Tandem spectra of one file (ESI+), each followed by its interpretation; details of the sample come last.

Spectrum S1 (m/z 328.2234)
big peaks: m/z 86.0967 [C5H12N+], 116.0708 [C5H10NO2+], 154.1229 [C9H16NO+], 182.1178 [C10H16NO2+], 213.1601 [C11H21N2O2+], 229.1551 [C11H21N2O3+], 328.2230 [precursor]
mid-size peaks: m/z 100.0759 [C5H10NO+], 183.0532, 196.1335 [C11H18NO2+], 209.0314, 311.1599, 311.1966 [C16H27N2O4+]
small peaks: m/z 167.1542 [C10H19N2+]
-> C16H30N3O4+; most likely C16H29N3O4 as [M+H]+. No structure assigned. Class: Carboxylic acids and derivatives. Confidence 0.93. tR 129 s.
Ranked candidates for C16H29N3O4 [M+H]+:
  Val-Leu-Pro, CC(C)CC(NC(=O)C(N)C(C)C)C(=O)N1CCCC1C(=O)O 0.15
  Val-Ile-Pro, CCC(C)C(NC(=O)C(N)C(C)C)C(=O)N1CCCC1C(=O)O 0.10
  Ile-Val-Pro, CCC(C)C(N)C(=O)NC(C(=O)N1CCCC1C(=O)O)C(C)C 0.05
  Leu-Val-Pro, CC(C)CC(N)C(=O)NC(C(=O)N1CCCC1C(=O)O)C(C)C 0.05
  other 0.65

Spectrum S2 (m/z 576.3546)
big peaks: m/z 110.0714 [C5H8N3+], 116.0708 [C5H10NO2+], 183.1495 [C10H19N2O+], 211.1444 [C11H19N2O2+], 223.1557 [C11H19N4O+], 251.1507 [C12H19N4O2+], 326.2080
mid-size peaks: m/z 86.0967 [C5H12N+], 120.0810 [C8H10N+], 138.0666 [C6H8N3O+], 178.1342 [C10H16N3+], 229.1550 [C11H21N2O3+], 461.2877 [C23H37N6O4+], 576.3577 [precursor]
-> C28H46N7O6+; most likely C28H45N7O6 as [M+H]+. No structure assigned. Class: Polypeptides. Confidence 0.99. tR 130 s.
Ranked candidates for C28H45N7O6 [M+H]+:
  CC(C)CC(NC(=O)C1CCCN1C(=O)C(CC(C)C)NC(=O)C(N)Cc1cnc[nH]1)C(=O)N1CCCC1C(=O)O 0.30
  CC(C)CC(N)C(=O)NC(Cc1cnc[nH]1)C(=O)N1CCCC1C(=O)NC(CC(C)C)C(=O)N1CCCC1C(=O)O (in silico) 0.04
  other 0.66

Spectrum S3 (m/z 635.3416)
big peaks: m/z 217.1187 [C9H17N2O4+], 314.1715 [C14H24N3O5+]
mid-size peaks: m/z 86.0966 [C5H12N+], 296.1609 [C14H22N3O4+]
small peaks: m/z 98.0602 [C5H8NO+], 126.0551 [C6H8NO2+], 183.1495 [C10H19N2O+], 195.1131 [C10H15N2O2+], 199.1078 [C9H15N2O3+], 211.1444 [C11H19N2O2+], 391.2348, 419.2297, 427.2559 [C20H35N4O6+]
-> C30H47N6O9+; most likely C30H46N6O9 as [M+H]+. No structure assigned. Class: Polypeptides. Confidence 0.94. tR 131 s.
Ranked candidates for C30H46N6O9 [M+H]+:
  CC(C)CC(NC(=O)C1CCCN1C(=O)C1CCC(=O)N1)C(=O)N1CCCC1C(=O)N1CCCC1C(=O)NC(C(=O)O)C(C)O (in silico) 0.13
  CCC(C)C(NC(=O)C1CCCN1C(=O)C1CCC(=O)N1)C(=O)N1CCCC1C(=O)N1CCCC1C(=O)NC(C(=O)O)C(C)O (in silico) 0.03
  other 0.84

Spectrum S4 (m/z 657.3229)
big peaks: m/z 657.3226 [precursor]
mid-size peaks: m/z 556.2751, 595.3229 [C29H44N6NaO6+]
small peaks: m/z 86.0967 [C5H12N+], 274.1524, 316.1643 [C15H23N3NaO3+], 336.1524, 362.1692, 387.2378, 441.2107, 459.2220, 510.2708, 613.2945 [C28H42N6NaO8+], 639.3135 [C30H44N6NaO8+]
-> C30H46N6NaO9+; most likely C30H46N6O9 as [M+Na]+. No structure assigned. Class: Polypeptides. Confidence 1.00. tR 131 s.
Ranked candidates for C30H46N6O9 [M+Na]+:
  CC(C)CC(NC(=O)C1CCCN1C(=O)C1CCC(=O)N1)C(=O)N1CCCC1C(=O)N1CCCC1C(=O)NC(C(=O)O)C(C)O (in silico) 0.13
  CCC(C)C(NC(=O)C1CCCN1C(=O)C1CCC(=O)N1)C(=O)N1CCCC1C(=O)N1CCCC1C(=O)NC(C(=O)O)C(C)O (in silico) 0.07
  other 0.80

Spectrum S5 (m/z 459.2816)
big peaks: m/z 86.0966 [C5H12N+], 201.1236 [C9H17N2O3+], 229.1188 [C10H17N2O4+], 231.1707 [C11H23N2O3+]
mid-size peaks: m/z 116.0708 [C5H10NO2+], 183.1131 [C9H15N2O2+], 185.1649 [C10H21N2O+], 211.1085 [C10H15N2O3+], 215.1393 [C10H19N2O3+]
small peaks: m/z 102.0551 [C4H8NO2+], 156.1020 [C8H14NO2+], 324.1935, 342.2025 [C16H28N3O5+]
-> C21H39N4O7+; most likely C21H38N4O7 as [M+H]+. No structure assigned. Class: Polypeptides. Confidence 0.96. tR 131 s.
Ranked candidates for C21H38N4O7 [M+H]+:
  CC(C)CC(NC(=O)C(NC(=O)C(N)CCC(=O)O)C(C)C)C(=O)NC(C(=O)O)C(C)C (in silico) 0.16
  other 0.84

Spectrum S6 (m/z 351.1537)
big peaks: m/z 237.1213 [C10H18N2NaO3+], 252.0845 [C10H15NNaO5+], 351.1513 [precursor]
mid-size peaks: m/z 116.0708 [C5H10NO2+], 138.0527 [C5H9NNaO2+], 218.1179 [C13H16NO2+], 246.1127 [C14H16NO3+], 333.1447
small peaks: m/z 110.0714, 123.0554 [C6H7N2O+], 136.0757 [C8H10NO+], 140.0681 [C5H11NNaO2+], 185.0913 [C8H13N2O3+], 238.0886
-> C15H24N2NaO6+; most likely C15H24N2O6 as [M+Na]+. No structure assigned. Class: Carboxylic acids and derivatives. Confidence 0.97. tR 131 s.

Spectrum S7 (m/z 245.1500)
big peaks: m/z 86.0967 [C5H12N+], 114.0551 [C5H8NO2+], 182.1178 [C10H16NO2+]
mid-size peaks: m/z 86.0603 [C4H8NO+], 129.0660, 130.0501 [C5H8NO3+], 132.1021 [C6H14NO2+], 147.0766, 210.1128, 227.0852, 228.1234 [C11H18NO4+]
small peaks: m/z 81.0702, 84.0446 [C4H6NO+], 245.1505 [precursor]
-> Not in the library, but it fragments like gamma-Glutamylleucine (CC(C)CC(NC(=O)CCC(N)C(=O)O)C(=O)O) offset by -15.9949 = -O. Likely C11H20N2O4, observed as [M+H]+. The scaffold is a hypothesis. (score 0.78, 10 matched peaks). tR 132 s.

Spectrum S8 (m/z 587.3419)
big peaks: m/z 86.0966 [C5H12N+], 101.0711 [C4H9N2O+], 228.1347 [C10H18N3O3+], 339.1664, 357.1772 [C15H25N4O6+]
mid-size peaks: m/z 84.0447 [C4H6NO+], 118.0864 [C5H12NO2+], 147.0765 [C5H11N2O3+], 183.1132 [C9H15N2O2+], 201.1234 [C9H17N2O3+], 211.1083 [C10H15N2O3+], 213.1234 [C10H17N2O3+], 229.1553 [C11H21N2O3+], 470.2633
-> C26H47N6O9+; most likely C26H46N6O9 as [M+H]+. No structure assigned. Confidence 0.93. tR 132 s.

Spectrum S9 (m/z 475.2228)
big peaks: m/z 229.1551 [C11H21N2O3+]
mid-size peaks: m/z 86.0966 [C5H12N+], 116.0709 [C5H10NO2+], 120.0809 [C8H10N+], 171.0768 [C7H11N2O3+]
small peaks: m/z 167.0818 [C8H11N2O2+], 183.1494 [C10H19N2O+], 215.1397 [C10H19N2O3+], 219.0809, 233.1508 [C10H21N2O4+], 391.1670
-> C20H35N4O7S+; most likely C20H34N4O7S as [M+H]+. No structure assigned. Confidence 0.93. tR 132 s.
Ranked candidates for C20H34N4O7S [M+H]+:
  CCC(C)C(NC(=O)C1CCCN1C(=O)C(CCSC)NC(=O)C(N)CC(=O)O)C(=O)O (in silico) 0.09
  CSCCC(NC(=O)C(N)CC(=O)O)C(=O)N1CCCC1C(=O)NC(CC(C)C)C(=O)O (in silico) 0.04
  other 0.87

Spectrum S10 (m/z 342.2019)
big peaks: m/z 183.1495 [C10H19N2O+], 229.1550 [C11H21N2O3+]
mid-size peaks: m/z 86.0966 [C5H12N+], 116.0707 [C5H10NO2+], 184.0971 [C9H14NO3+], 199.1079 [C9H15N2O3+], 211.1085 [C10H15N2O3+], 211.1443 [C11H19N2O2+], 212.0920 [C10H14NO4+], 325.1764 [C16H25N2O5+]
small peaks: m/z 114.0551 [C5H8NO2+], 138.0915 [C8H12NO+], 183.1141, 342.2004 [precursor]
-> C16H28N3O5+; most likely C16H27N3O5 as [M+H]+. No structure assigned. Confidence 0.99. tR 132 s.

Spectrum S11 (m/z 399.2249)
big peaks: m/z 114.0551 [C5H8NO2+], 171.0767 [C7H11N2O3+]
mid-size peaks: m/z 86.0967 [C5H12N+], 116.0708 [C5H10NO2+], 229.1550 [C11H21N2O3+], 284.1643 [C16H20N4O+•]
small peaks: m/z 125.0710 [C6H9N2O+], 196.0606 [C9H10NO4+], 213.1235 [C10H17N2O3+], 239.1394 [C12H19N2O3+], 256.1663 [C12H22N3O3+]
-> C18H31N4O6+; most likely C18H30N4O6 as [M+H]+. No structure assigned. Class: Polypeptides. Confidence 0.98. tR 133 s.

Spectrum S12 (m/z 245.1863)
big peaks: m/z 86.0966 [C5H12N+], 146.1177 [C7H16NO2+]
mid-size peaks: m/z 245.1862 [precursor]
small peaks: m/z 132.1021 [C6H14NO2+], 185.1653 [C10H21N2O+], 209.1293
-> C12H25N2O3+; most likely C12H24N2O3 as [M+H]+. No structure assigned. Class: Carboxylic acids and derivatives. Confidence 0.99. tR 135 s.
Ranked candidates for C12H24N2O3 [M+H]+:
  COC(=O)C(CC(C)C)NC(=O)C(N)C(C)C 0.12
  other 0.88

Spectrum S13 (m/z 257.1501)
big peaks: m/z 98.0602 [C5H8NO+], 126.0551 [C6H8NO2+], 211.1443 [C11H19N2O2+]
mid-size peaks: m/z 154.1228 [C9H16NO+], 182.1177 [C10H16NO2+]
small peaks: m/z 173.0921 [C7H13N2O3+]
-> C12H21N2O4+; most likely C12H20N2O4 as [M+H]+. No structure assigned. Class: Carboxylic acids and derivatives. Confidence 0.89. tR 135 s.
Ranked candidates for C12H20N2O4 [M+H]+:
  CCC(C)C(NC(=O)CN1CCCC1=O)C(=O)O 0.16
  CCC(C)C(NC(=O)C1CCCN1C=O)C(=O)O (in silico) 0.12
  other 0.72

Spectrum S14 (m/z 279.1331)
big peaks: m/z 105.0701 [C8H9+], 130.0501 [C5H8NO3+], 279.1323 [precursor]
mid-size peaks: m/z 83.0607 [C4H7N2+], 84.0446 [C4H6NO+], 114.0552, 120.0810 [C8H10N+], 129.0660 [C5H9N2O2+], 133.0651 [C9H9O+], 147.0766 [C5H11N2O3+], 150.0917 [C9H12NO+], 166.0477, 216.1024, 262.1084 [C14H16NO4+]
-> Level 3: C14H18N2O4 | [M+H]+ | FA 9:4 amide of glutamine or isomer. The chain is known only by its carbons and double bonds. Belongs to N-acyl amide. tR 136 s.

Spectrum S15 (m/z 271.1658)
big peaks: m/z 112.0759 [C6H10NO+], 116.0708 [C5H10NO2+], 140.0708 [C7H10NO2+]
small peaks: m/z 128.1071 [C7H14NO+], 154.1229 [C9H16NO+], 156.1022 [C8H14NO2+], 180.1021 [C10H14NO2+], 182.1179 [C10H16NO2+], 208.0972 [C11H14NO3+]
-> C13H23N2O4+; most likely C13H22N2O4 as [M+H]+. No structure assigned. Class: Carboxylic acids and derivatives. Confidence 0.95. tR 138 s.

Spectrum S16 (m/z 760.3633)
big peaks: m/z 84.0447 [C4H6NO+], 101.0712 [C4H9N2O+], 230.0777, 358.1364, 544.2160
mid-size peaks: m/z 130.0653 [C9H8N+], 159.0920 [C10H11N2+], 247.1038 [C8H15N4O5+], 258.1606 [C15H20N3O+], 323.0989, 324.0839, 340.1257, 341.1097, 643.2867
-> C34H50N9O11+; most likely C34H49N9O11 as [M+H]+. No structure assigned. Class: Polypeptides. Confidence 0.95. tR 138 s.
Ranked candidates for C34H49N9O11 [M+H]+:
  CC(C)C(NC(=O)C(NC(=O)C(Cc1c[nH]c2ccccc12)NC(=O)C(CCC(N)=O)NC(=O)C(CC(=O)O)NC(=O)C(N)CC(N)=O)C(C)C)C(=O)O (in silico) 0.20
  other 0.80

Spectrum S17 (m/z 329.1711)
big peaks: m/z 116.0708 [C5H10NO2+]
mid-size peaks: m/z 86.0966 [C5H12N+], 186.1127 [C9H16NO3+]
-> C15H25N2O6+; most likely C15H24N2O6 as [M+H]+. No structure assigned. Class: Carboxylic acids and derivatives. Confidence 1.00. tR 139 s.
Ranked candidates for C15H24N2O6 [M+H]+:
  CCC(C)C(NC(=O)CCC(=O)O)C(=O)N1CCCC1C(=O)O (in silico) 0.16
  CC(C)CC(NC(=O)CC(O)C=O)C(=O)N1CCCC1C(=O)O 0.05
  other 0.79

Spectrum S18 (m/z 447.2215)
big peaks: m/z 447.2221 [precursor]
mid-size peaks: m/z 235.1059 [C10H16N2NaO3+], 253.1160 [C10H18N2NaO4+], 350.1690 [C15H25N3NaO5+]
small peaks: m/z 86.0967 [C5H12N+], 107.0492 [C7H7O+], 120.0810 [C8H10N+], 138.0529 [C5H9NNaO2+], 140.0316 [C4H7NNaO3+], 159.0921 [C10H11N2+], 188.0710 [C11H10NO2+], 207.1112 [C9H16N2NaO2+], 304.1635 [C14H23N3NaO3+], 332.1572 [C15H23N3NaO4+]
-> C20H32N4NaO6+; most likely C20H32N4O6 as [M+Na]+. No structure assigned. Class: Polypeptides. Confidence 0.95. tR 139 s.

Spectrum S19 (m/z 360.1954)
big peaks: m/z 229.1550 [C11H21N2O3+]
mid-size peaks: m/z 104.0529 [C4H10NS+], 201.1058 [C9H17N2OS+], 229.1022, 360.1954 [precursor]
small peaks: m/z 86.0966 [C5H12N+], 183.0920 [C12H11N2+]
-> Composition C16H30N3O4S+; not identified further. Confidence 1.00. tR 139 s.

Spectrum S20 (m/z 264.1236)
big peaks: m/z 107.0493 [C7H7O+], 116.0707 [C5H10NO2+]
mid-size peaks: m/z 218.1179 [C13H16NO2+], 264.1234 [precursor]
-> C14H18NO4+; most likely C14H17NO4 as [M+H]+. No structure assigned. Class: Carboxylic acids and derivatives. Confidence 1.00. tR 140 s.
Ranked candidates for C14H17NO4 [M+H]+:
  O=C(O)C1CCCN1C(=O)CCc1ccc(O)cc1 (in silico) 0.21
  other 0.79

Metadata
Organism: Mus musculus
MS platform: Q Exactive
Material: feces
Title: IHCair BSH mouse fecal QE
